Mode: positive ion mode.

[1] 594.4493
104.107 (0.03) (C5H14NO+)
125.000 (0.01)
184.073 (0.14) (C5H15NO4P+)
223.051 (0.04) (C11H12O3P+)
241.062 (0.01)
258.110 (0.01)
271.206 (0.01) (C19H27O+)
279.115 (0.03)
297.123 (0.01)
335.176 (0.02)
397.059 (0.01)
397.381 (0.03) (C29H49+)
411.387 (0.01)
453.123 (0.06)
509.183 (0.16)
517.364 (0.01)
565.246 (0.20)
569.234 (0.01)
576.436 (0.07) (C31H63NO6P+)
594.449 (1.00) (C31H65NO7P+ (precursor))
Call: Level 3: LPC 23:0 | C31H64NO7P | [M+H]+. RT = 4.7 min

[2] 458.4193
98.099 (0.01)
116.107 (0.01)
156.137 (0.03) (C9H18NO+)
174.149 (0.13) (C9H20NO2+)
325.310 (0.16) (C21H41O2+)
391.286 (0.02)
419.334 (0.01)
436.342 (0.03)
440.412 (0.02) (C27H54NO3+)
449.338 (0.04)
449.365 (0.01)
458.422 (1.00) (C27H56NO4+ (precursor))
Call: C27H56NO4+; most likely C27H55NO4 as [M+H]+. No structure assigned. Class: Fatty Acyls. Estimated probability 0.92. RT = 5.0 min.
Structure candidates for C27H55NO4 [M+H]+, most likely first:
  0.10 CCCCCCCCCCCCCCCCCC(=O)OC(C)CN(CC(C)O)CC(C)O (in silico)
  0.90 something else

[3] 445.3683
83.085 (0.02) (C6H11+)
97.101 (0.02) (C7H13+)
123.116 (0.02) (C9H15+)
135.118 (0.03) (C10H15+)
137.058 (0.02)
139.075 (0.20) (C8H11O2+)
149.132 (0.03) (C11H17+)
151.075 (0.02) (C9H11O2+)
163.148 (0.03) (C12H19+)
165.055 (0.04) (C9H9O3+)
165.089 (0.05)
177.089 (0.02)
189.127 (0.02) (C13H17O+)
193.085 (0.05) (C11H13O3+)
221.117 (0.02) (C13H17O3+)
231.138 (0.03) (C15H19O2+)
289.289 (0.09) (C21H37+)
307.299 (0.14) (C21H39O+)
389.305 (0.02) (C25H41O3+)
417.372 (0.08) (C28H49O2+)
427.357 (0.09) (C29H47O2+)
445.367 (1.00) (C29H49O3+ (precursor))
Call: Composition C29H49O3+; not identified further. Estimated probability 0.98. RT = 5.1 min

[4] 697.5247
146.982 (0.01)
184.074 (0.02)
514.459 (0.16)
590.454 (0.01)
608.463 (0.12)
638.452 (0.25) (C34H66NNaO6P+)
656.168 (0.01)
695.299 (0.01)
697.526 (1.00) (C37H75N2NaO6P+ (precursor))
Call: C37H75N2NaO6P+; most likely C37H75N2O6P as [M+Na]+. No structure assigned. Class: Sphingolipids. Estimated probability 0.98. RT = 5.2 min

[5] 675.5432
184.073 (0.51) (C5H15NO4P+)
449.340 (0.04) (C24H50O5P+)
557.160 (0.01)
615.186 (0.07)
616.174 (0.29)
617.177 (0.06)
657.530 (0.02)
675.542 (1.00) (C37H76N2O6P+ (precursor))
Call: Lipid: SM 32:1;O2 (C37H75N2O6P, [M+H]+). Only the total of carbons and double bonds is known. RT = 5.3 min

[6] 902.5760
339.289 (0.04) (C21H39O3+)
625.518 (1.00)
858.572 (0.04)
885.548 (0.16) (C47H82O13P+)
902.575 (0.15) (C47H85NO13P+ (precursor))
Call: C47H85NO13P+; most likely C47H81O13P as [M+NH4]+. No structure assigned. Class: Glycerophospholipids. Estimated probability 1.00. RT = 5.3 min

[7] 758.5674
184.073 (0.22) (C5H15NO4P+)
617.452 (0.01)
680.440 (0.07)
739.511 (0.34)
756.141 (0.01)
758.568 (1.00) (C42H81NO8P+ (precursor))
Call: PC 34:2, C42H80NO8P, [M+H]+; phosphatidylcholine by its class-specific fragments. RT = 5.4 min

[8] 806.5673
184.073 (0.19) (C5H15NO4P+)
185.076 (0.01)
313.275 (0.01)
337.272 (0.01)
429.371 (0.01)
469.365 (0.01)
569.336 (0.01)
575.499 (0.02)
599.504 (0.01)
601.517 (0.07) (C39H69O4+)
616.176 (0.01)
621.491 (0.01)
645.486 (0.01)
653.428 (0.01)
689.555 (0.04)
711.541 (0.01)
724.550 (0.01)
747.479 (0.01)
786.522 (0.04)
786.598 (0.26)
806.561 (1.00) (C46H81NO8P+ (precursor))
Call: Lipid: PC 38:6 (C46H80NO8P, [M+H]+). RT = 5.5 min

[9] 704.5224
124.999 (0.01)
184.073 (0.37) (C5H15NO4P+)
429.371 (0.02)
431.368 (0.01)
447.340 (0.02)
492.408 (0.02) (C30H54NO4+)
492.433 (0.02)
505.400 (0.02) (C28H58O5P+)
505.442 (0.06)
534.312 (0.02)
534.421 (0.01)
534.453 (0.04) (C33H60NO4+)
534.470 (0.02)
542.526 (0.01)
704.522 (1.00) (C38H75NO8P+ (precursor))
Call: Fragments are those of a phosphatidylcholine. Mass fits PC 30:1, C38H74NO8P, as [M+H]+. RT = 5.5 min

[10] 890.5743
327.289 (0.05) (C20H39O3+)
613.519 (1.00) (C40H69O4+)
800.520 (0.03)
873.547 (0.16) (C46H82O13P+)
890.573 (0.17) (C46H85NO13P+ (precursor))
Call: Level 3: PI 37:4 | C46H81O13P | [M+NH4]+. RT = 5.5 min

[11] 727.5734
184.074 (0.52) (C5H15NO4P+)
557.162 (0.03)
616.176 (0.17)
668.443 (0.05)
676.240 (0.02)
709.568 (0.01)
721.581 (0.62)
727.574 (1.00) (C41H80N2O6P+ (precursor))
Call: Lipid: SM 36:3;O2 (C41H79N2O6P, [M+H]+). RT = 5.6 min

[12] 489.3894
131.085 (0.06) (C10H11+)
137.096 (0.05) (C9H13O+)
149.096 (0.05) (C10H13O+)
163.075 (0.02)
165.090 (0.06) (C10H13O2+)
177.090 (0.20) (C11H13O2+)
191.142 (0.05) (C13H19O+)
233.153 (0.03) (C15H21O2+)
289.215 (0.02)
303.232 (0.02)
317.247 (0.02)
331.262 (0.02)
345.277 (0.02)
359.293 (0.03)
373.311 (0.03) (C25H41O2+)
383.366 (0.02)
401.377 (0.03)
411.362 (0.03)
429.372 (0.78) (C29H49O2+)
489.392 (1.00) (C31H53O4+ (precursor))
Call: Composition C31H53O4+; not identified further. Estimated probability 0.98. RT = 5.7 min

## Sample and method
Source: Mus musculus
Treatment: maternal Mediterranean diet plus BPA
Material: plasma
Time: 10 months
Dataset: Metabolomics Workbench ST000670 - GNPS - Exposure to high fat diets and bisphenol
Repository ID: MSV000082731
